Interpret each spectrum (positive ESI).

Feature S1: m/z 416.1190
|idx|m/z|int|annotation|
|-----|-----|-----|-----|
|1|208.0602|14|C10H10NO4+|
|2|194.0447|12|C9H8NO4+|
|3|167.0533|10||
|4|166.0498|100|C8H8NO3+|
|5|165.0420|6||
|6|149.0471|7||
|7|123.0442|5|C7H7O2+|
|8|120.0446|4|C7H6NO+|
|9|95.0496|5|C6H7O+|
What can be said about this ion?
The ion is C17H22NO11+. (p = 0.94). RT 171 s.

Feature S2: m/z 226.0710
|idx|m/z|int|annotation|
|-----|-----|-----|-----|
|1|208.0638|5||
|2|167.0534|12||
|3|166.0498|100|C8H8NO3+ loss of C2H4O2|
|4|151.0263|4||
|5|138.0550|8|C7H8NO2+ loss of C3H4O3|
|6|123.0441|9|C7H7O2+|
|7|122.0602|8|C7H8NO+|
|8|110.0603|12|C6H8NO+|
|9|95.0496|11|C6H7O+|
Which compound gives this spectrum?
The ion is C10H12NO5+. (p = 1.00). RT 173 s.

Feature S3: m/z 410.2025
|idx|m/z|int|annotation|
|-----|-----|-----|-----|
|1|379.0871|11||
|2|249.1481|5|C15H21O3+|
|3|218.1469|10||
|4|217.1434|63|C11H21O4+|
|5|200.1362|15||
|6|199.1328|100|C11H19O3+|
|7|185.0419|5||
|8|141.0182|19|C6H5O4+|
|9|126.0996|9||
|10|125.0962|81|C8H13O+|
|11|98.1050|7||
|12|97.1016|77|C7H13+|
|13|85.0290|5|C4H5O2+|
Best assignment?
Ion C17H32NO10+, likely [M+NH4]+ of C17H28O10; structure open. (p = 0.97). RT 178 s.

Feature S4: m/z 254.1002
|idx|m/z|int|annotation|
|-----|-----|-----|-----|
|1|237.1514|6||
|2|219.1419|6||
|3|196.0634|9||
|4|194.0816|7|C10H12NO3+ loss of H5NaO2|
|5|186.1129|11|C9H16NO3+ loss of CHNaO2|
|6|173.1001|11||
|7|172.0968|100|C8H14NO3+ loss of C2H3NaO2|
|8|158.9991|6||
|9|133.1020|6|C10H13+|
|10|123.0817|5|C8H11O+|
|11|109.1027|7||
|12|107.0871|8||
|13|101.0613|8||
|14|98.9764|4||
|15|95.0869|9||
|16|87.0446|52|C4H7O2+|
|17|86.0616|6||
|18|81.0714|7||
What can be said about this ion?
Ion C10H17NNaO5+, likely [M+Na]+ of C10H17NO5; structure open. Likely class: Carboxylic acids and derivatives. Another ion of the same compound would help confirm this. (p = 0.91). RT 184 s.

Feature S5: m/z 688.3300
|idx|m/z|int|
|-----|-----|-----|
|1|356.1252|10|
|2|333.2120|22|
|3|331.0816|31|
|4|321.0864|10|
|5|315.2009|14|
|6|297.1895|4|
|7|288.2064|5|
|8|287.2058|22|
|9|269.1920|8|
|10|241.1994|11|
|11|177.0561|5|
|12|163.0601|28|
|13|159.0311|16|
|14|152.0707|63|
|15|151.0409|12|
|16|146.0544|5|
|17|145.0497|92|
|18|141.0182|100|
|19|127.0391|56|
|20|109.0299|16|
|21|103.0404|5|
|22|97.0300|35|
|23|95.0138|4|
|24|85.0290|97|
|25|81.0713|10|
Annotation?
No annotation. RT 185 s.

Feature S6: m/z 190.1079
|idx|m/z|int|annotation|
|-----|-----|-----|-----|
|1|190.1076|10|precursor|
|2|167.9794|6||
|3|145.0668|5||
|4|139.9839|5||
|5|131.0903|5||
|6|130.0864|68|C6H12NO2+ loss of C2H4O2|
|7|105.9633|6||
|8|88.0479|6||
|9|87.0446|100|C4H7O2+|
Identity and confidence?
The ion is C8H16NO4+. Likely class: Carboxylic acids and derivatives. (p = 1.00). RT 186 s.

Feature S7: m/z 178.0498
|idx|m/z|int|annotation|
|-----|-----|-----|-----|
|1|178.0496|29|precursor|
|2|165.0423|8||
|3|152.1070|30||
|4|151.0584|10||
|5|150.0550|100|C8H8NO2+ loss of CO|
|6|147.0438|4||
|7|146.0316|4||
|8|145.0283|14||
|9|135.0314|8||
|10|122.0602|10|C7H8NO+ loss of C2O2|
|11|119.0493|8|C8H7O+ loss of CHNO2|
|12|117.0339|6|C8H5O+ loss of CH3NO2|
|13|95.0496|8|C6H7O+ loss of C3HNO2|
Which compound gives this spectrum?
The ion is C9H8NO3+. Possibly formed in the source. (p = 1.00). RT 189 s.

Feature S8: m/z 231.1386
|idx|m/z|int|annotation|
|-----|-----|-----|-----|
|1|231.1380|47|precursor|
|2|213.1272|14|C15H17O+ loss of H2O|
|3|203.1097|5||
|4|189.0939|5||
|5|187.1482|7|C14H19+ loss of CO2|
|6|185.1324|15|C14H17+ loss of CH2O2|
|7|172.0968|58||
|8|171.1405|6||
|9|159.1169|11|C12H15+ loss of C3H4O2|
|10|158.0812|7||
|11|157.1012|8|C12H13+ loss of C3H6O2|
|12|149.0598|5|C9H9O2+ loss of C6H10|
|13|145.1014|9|C11H13+ loss of C4H6O2|
|14|143.0858|10|C11H11+ loss of C4H8O2|
|15|131.0874|12||
|16|117.0703|5|C9H9+|
|17|109.1015|7|C8H13+|
|18|107.0871|7||
|19|106.0866|16||
|20|105.0702|10|C8H9+|
|21|95.0870|8||
|22|93.0705|7|C7H9+|
|23|91.0547|10|C7H7+|
|24|88.0762|11||
|25|88.0480|5||
|26|87.0446|100|C4H7O2+|
|27|86.0606|6||
|28|79.0549|4|C6H7+|
Identity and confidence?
The ion is C15H19O2+. (p = 1.00). RT 197 s.
Possible structures (probability): Dehydrocostus lactone, C=C1C(=O)OC2C1CCC(=C)C1CCC(=C)C12 as [M+H]+ 8%; Atractylenolide III, C=C1CCCC2(C)CC3(O)OC(=O)C(C)=C3CC12 as [M+H-H2O]+ 4%; C=C1C(=O)OC2C1CCC1(C)C3CC3C(=C)C21 as [M+H]+ 3%; none of these 85%

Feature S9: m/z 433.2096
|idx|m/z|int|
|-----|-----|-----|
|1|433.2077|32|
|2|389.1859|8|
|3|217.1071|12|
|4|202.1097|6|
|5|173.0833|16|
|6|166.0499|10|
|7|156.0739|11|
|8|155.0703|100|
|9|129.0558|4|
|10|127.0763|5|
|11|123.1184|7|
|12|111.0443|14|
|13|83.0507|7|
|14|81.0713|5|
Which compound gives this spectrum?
Unassigned. RT 220 s.

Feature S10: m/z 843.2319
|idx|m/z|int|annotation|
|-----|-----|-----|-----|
|1|843.2306|100|precursor|
|2|555.1546|2||
|3|538.1492|6|C28H26O11+•|
|4|537.1356|23|C26H26NaO11+|
|5|344.0880|5|C16H17NaO7+•|
|6|343.0785|42|C16H16NaO7+|
|7|330.0902|2||
|8|329.0846|11|C12H18NaO9+|
|9|177.0548|10|C10H9O3+|
|10|145.0294|2|C9H5O2+|
What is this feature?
[M+Na]+ of C38H44O20: Smiglaside C (Not validated), COc1cc(C=CC(=O)OCC2OC(CO)(OC3OC(COC(C)=O)C(OC(C)=O)C(O)C3OC(C)=O)C(OC(=O)C=Cc3ccc(O)c(OC)c3)C2O)ccc1O, or an isomer much like it. Likely class: Carboxylic acids and derivatives. (p = 0.95). RT 222 s.
Possible structures for C38H44O20 [M+Na]+ (probability): Smiglaside C (Not validated), COc1cc(C=CC(=O)OCC2OC(CO)(OC3OC(COC(C)=O)C(OC(C)=O)C(O)C3OC(C)=O)C(OC(=O)C=Cc3ccc(O)c(OC)c3)C2O)ccc1O 42%; COc1cc(C=CC(=O)OCC2OC(COC(C)=O)(OC3OC(COC(C)=O)C(O)C(O)C3OC(C)=O)C(OC(=O)C=Cc3ccc(O)c(OC)c3)C2O)ccc1O 4%; none of these 54%

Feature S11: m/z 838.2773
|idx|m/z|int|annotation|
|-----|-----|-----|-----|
|1|515.1548|6|C26H27O11+|
|2|303.0860|18|C16H15O6+|
|3|178.0579|11||
|4|177.0546|100|C10H9O3+|
|5|145.0284|15|C9H5O2+|
|6|127.0391|6|C6H7O3+|
|7|109.0287|9|C6H5O2+|
Which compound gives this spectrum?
[M+NH4]+ of C38H44O20: Smiglaside C (Not validated), COc1cc(C=CC(=O)OCC2OC(CO)(OC3OC(COC(C)=O)C(OC(C)=O)C(O)C3OC(C)=O)C(OC(=O)C=Cc3ccc(O)c(OC)c3)C2O)ccc1O, or an isomer much like it. Likely class: Carboxylic acids and derivatives. (p = 0.99). RT 223 s.
Possible structures for C38H44O20 [M+NH4]+ (probability): Smiglaside C (Not validated), COc1cc(C=CC(=O)OCC2OC(CO)(OC3OC(COC(C)=O)C(OC(C)=O)C(O)C3OC(C)=O)C(OC(=O)C=Cc3ccc(O)c(OC)c3)C2O)ccc1O 35%; COc1cc(C=CC(=O)OCC2OC(COC(C)=O)(OC3OC(COC(C)=O)C(O)C(O)C3O)C(OC(=O)C=Cc3ccc(O)c(OC)c3)C2OC(C)=O)ccc1O 3%; none of these 62%

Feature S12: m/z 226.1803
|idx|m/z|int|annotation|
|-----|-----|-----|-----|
|1|226.1801|100|precursor|
|2|212.0333|7||
|3|208.1726|6||
|4|208.0608|14||
|5|198.1853|9|C12H24NO+ loss of CO|
|6|181.1805|11||
|7|181.1603|12||
|8|180.1747|68|C12H22N+ loss of CH2O2|
|9|180.0657|8||
|10|173.1329|8|C13H17+ loss of 2 H2O + NH3|
|11|170.0813|14||
|12|166.0499|33||
|13|165.0422|9||
|14|163.1483|31|C12H19+ loss of CH5NO2|
|15|158.0835|11||
|16|135.1188|7||
|17|124.1139|6||
|18|121.1015|19|C9H13+|
|19|111.0811|8|C7H11O+|
|20|109.1017|7|C8H13+|
|21|107.0860|17|C8H11+|
|22|97.1017|18|C7H13+|
|23|97.0663|9||
|24|95.0861|25|C7H11+|
|25|93.0703|13|C7H9+|
|26|90.9772|10||
|27|83.0861|26|C6H11+|
|28|81.0705|23|C6H9+|
What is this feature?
The ion is C13H24NO2+. (p = 0.99). RT 225 s.

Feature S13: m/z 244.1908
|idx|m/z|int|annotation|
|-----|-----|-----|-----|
|1|227.1835|17||
|2|226.1801|100|C13H24NO2+ loss of H2O|
|3|208.1696|4|C13H22NO+ loss of 2 H2O|
|4|198.1855|6|C12H24NO+ loss of CH2O2|
|5|181.1805|5||
|6|181.1614|6||
|7|180.1747|28|C12H22N+ loss of CH2O2 + H2O|
|8|173.1327|5|C13H17+ loss of H9NO3|
|9|163.1481|15|C12H19+ loss of CH7NO3|
|10|121.1015|6|C9H13+|
|11|107.0859|7|C8H11+|
|12|101.0612|4||
|13|97.1017|5|C7H13+|
|14|95.0861|7|C7H11+|
|15|87.0446|7|C4H7O2+|
|16|83.0861|8|C6H11+|
|17|81.0705|8|C6H9+|
Identity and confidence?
Ion C13H26NO3+, likely [M+H]+ of C13H25NO3; structure open. Likely class: Fatty Acyls. (p = 0.96). RT 225 s.
Possible structures for C13H25NO3 [M+H]+ (probability): 13-amino-13-oxotridecanoic acid, NC(=O)CCCCCCCCCCCC(=O)O (in silico) 21%; none of these 79%

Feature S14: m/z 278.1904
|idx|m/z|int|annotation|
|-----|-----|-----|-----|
|1|278.1901|100|precursor|
|2|234.1357|10||
|3|233.1323|40|C18H17+ loss of C2H7N|
|4|218.1089|7|C17H14+•|
|5|205.1010|6|C16H13+ (piece *C=C1c2ccccc2CCc2ccccc21)|
|6|204.0931|2||
|7|192.0893|3||
|8|191.0854|13|C15H11+ loss of C5H13N|
|9|179.0854|3|C14H11+ loss of C6H13N|
|10|178.0776|3||
|11|155.0854|8|C12H11+|
|12|129.0699|3|C10H9+|
|13|118.0735|3||
|14|117.0701|23|C9H9+|
|15|106.0735|2||
|16|105.0702|25|C8H9+|
|17|92.0580|2||
|18|91.0547|29|C7H7+ benzyl/tropylium|
|19|84.0813|7|C5H10N+|
Best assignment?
Putatively Amitriptyline (C20H23N, [M+H]+): CN(C)CCC=C1c2ccccc2CCc2ccccc21. Compound class: Dibenzocycloheptenes. RT 228 s.

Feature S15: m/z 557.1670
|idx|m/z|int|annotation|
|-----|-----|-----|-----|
|1|178.0579|13||
|2|177.0546|100|C10H9O3+|
|3|169.0494|15|C8H9O4+|
|4|145.0284|23|C9H5O2+|
Best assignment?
The ion is C28H29O12+. Likely class: Cinnamic acids and derivatives. (p = 0.91). RT 232 s.

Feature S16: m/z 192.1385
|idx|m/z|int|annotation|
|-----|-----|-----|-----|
|1|192.1383|86|precursor|
|2|166.0500|15||
|3|161.0598|17||
|4|135.0441|16||
|5|133.0649|14|C9H9O+ loss of C3H9N|
|6|120.0527|11||
|7|119.0494|100|C8H7O+ loss of C4H11N|
|8|105.0702|11|C8H9+ loss of C4H9NO|
|9|100.0762|5|C5H10NO+ loss of C7H8|
Annotation?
The ion is C12H18NO+. (p = 1.00). RT 233 s.

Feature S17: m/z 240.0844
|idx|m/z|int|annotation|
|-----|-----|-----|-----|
|1|223.1726|8||
|2|177.1661|9||
|3|173.1029|12||
|4|172.0968|100|C8H14NO3+ loss of CHNaO2|
|5|158.0834|24||
|6|121.1014|12||
|7|109.1023|6|C8H13+|
|8|107.0870|9||
|9|95.0860|12|C7H11+|
|10|93.0714|10||
|11|87.0446|72|C4H7O2+|
|12|84.9608|6||
|13|81.0712|9||
Best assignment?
Ion C9H15NNaO5+, likely [M+Na]+ of C9H15NO5; structure open. Likely class: Carboxylic acids and derivatives. Another ion of the same compound would help confirm this. (p = 0.92). RT 235 s.

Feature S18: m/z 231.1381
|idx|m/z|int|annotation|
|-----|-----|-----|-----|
|1|231.1382|25|precursor|
|2|213.1276|8|C15H17O+ loss of H2O|
|3|185.1327|10|C14H17+ loss of CH2O2|
|4|173.1002|4||
|5|172.0968|57||
|6|159.1170|7|C12H15+ loss of C3H4O2|
|7|158.0811|5||
|8|157.1014|6|C12H13+ loss of C3H6O2|
|9|145.1013|5|C11H13+ loss of C4H6O2|
|10|143.0858|7|C11H11+ loss of C4H8O2|
|11|133.0649|5|C9H9O+ loss of C6H10O|
|12|131.0854|6|C10H11+|
|13|109.1016|5|C8H13+|
|14|107.0860|5|C8H11+|
|15|105.0704|6|C8H9+|
|16|95.0860|5|C7H11+|
|17|93.0705|5|C7H9+|
|18|91.0548|7|C7H7+|
|19|87.0446|100|C4H7O2+|
|20|86.0606|7||
|21|81.0704|4|C6H9+|
Identity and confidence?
The ion is C15H19O2+. (p = 1.00). RT 241 s.
Possible structures (probability): Dehydrocostus lactone, C=C1C(=O)OC2C1CCC(=C)C1CCC(=C)C12 as [M+H]+ 8%; Atractylenolide III, C=C1CCCC2(C)CC3(O)OC(=O)C(C)=C3CC12 as [M+H-H2O]+ 4%; C=C1C(=O)OC2C1CCC1(C)C3CC3C(=C)C21 as [M+H]+ 3%; none of these 85%

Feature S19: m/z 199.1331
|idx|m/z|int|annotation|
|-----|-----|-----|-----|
|1|182.1256|6||
|2|181.1223|40|C11H17O2+ loss of H2O|
|3|163.1116|24|C11H15O+ loss of 2 H2O|
|4|158.1540|12||
|5|153.1274|5|C10H17O+ loss of CH2O2|
|6|146.9610|6||
|7|145.1011|19|C11H13+ loss of 3 H2O|
|8|135.1169|23|C10H15+ loss of CH2O2 + H2O|
|9|135.0806|15|C9H11O+ loss of C2H8O2|
|10|128.9509|11||
|11|128.1436|6||
|12|125.0599|21|C7H9O2+ loss of C4H10O|
|13|112.0476|8||
|14|111.0805|5|C7H11O+ loss of C4H8O2|
|15|111.0444|100|C6H7O2+ loss of C5H12O|
|16|107.0859|20|C8H11+ loss of C3H8O3|
|17|95.0860|13|C7H11+|
|18|93.0703|8|C7H9+|
|19|85.0654|5|C5H9O+|
|20|83.0496|5|C5H7O+|
|21|81.0706|7|C6H9+|
Annotation?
The ion is C11H19O3+. (p = 1.00). RT 242 s.

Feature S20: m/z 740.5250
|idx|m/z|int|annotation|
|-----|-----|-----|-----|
|1|600.5055|46||
|2|599.5024|72|C39H67O4+|
|3|551.5060|5|C35H67O4+|
|4|375.9014|4||
|5|306.2841|19||
|6|303.8950|4||
|7|291.0020|4||
|8|177.0572|5||
|9|148.0487|5||
|10|147.0441|100|C9H7O2+|
|11|144.1544|4||
|12|123.1178|5|C9H15+|
|13|119.0865|4|C9H11+|
|14|119.0511|5||
|15|109.1028|9||
|16|107.0865|4|C8H11+|
|17|97.1024|6|C7H13+|
|18|95.0867|9|C7H11+|
|19|93.0712|8||
|20|91.0557|5||
|21|83.0869|5||
|22|81.0705|38|C6H9+|
Annotation?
[M+H]+ of PE 36:4, C41H74NO8P (rule-based lipid annotation). RT 246 s.

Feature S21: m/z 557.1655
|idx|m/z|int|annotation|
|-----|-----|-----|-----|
|1|178.0578|12||
|2|177.0545|100|C10H9O3+|
|3|169.0495|15|C8H9O4+|
|4|145.0283|23|C9H5O2+|
Which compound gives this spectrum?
The ion is C28H29O12+. Likely class: Cinnamic acids and derivatives. (p = 0.91). RT 252 s.

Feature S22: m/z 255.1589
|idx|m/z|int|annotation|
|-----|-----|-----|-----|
|1|255.1587|9|precursor|
|2|196.1413|16||
|3|195.1380|100|C12H19O2+ loss of C2H4O2|
|4|191.1430|4|C13H19O+ loss of CH2O2 + H2O|
|5|167.1431|8|C11H19O+ loss of C3H4O3|
|6|151.1481|11|C11H19+|
|7|149.1325|10|C11H17+|
|8|139.0753|11|C8H11O2+|
|9|137.0961|5|C9H13O+|
|10|125.0964|4|C8H13O+|
|11|109.1015|16|C8H13+|
|12|95.0860|4|C7H11+|
Annotation?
The ion is C14H23O4+. (p = 0.99). RT 253 s.

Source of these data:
Organism or sample type: Zea mays
Mass spectrometer: Q-Exactive
Study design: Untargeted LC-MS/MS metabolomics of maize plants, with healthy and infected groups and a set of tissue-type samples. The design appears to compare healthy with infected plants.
Health: infected
Method: Q-Exactive LC-MS/MS
Study: 3D-Maize I
Keywords: Maize, Metabolomics, LC-MS/MS
Repository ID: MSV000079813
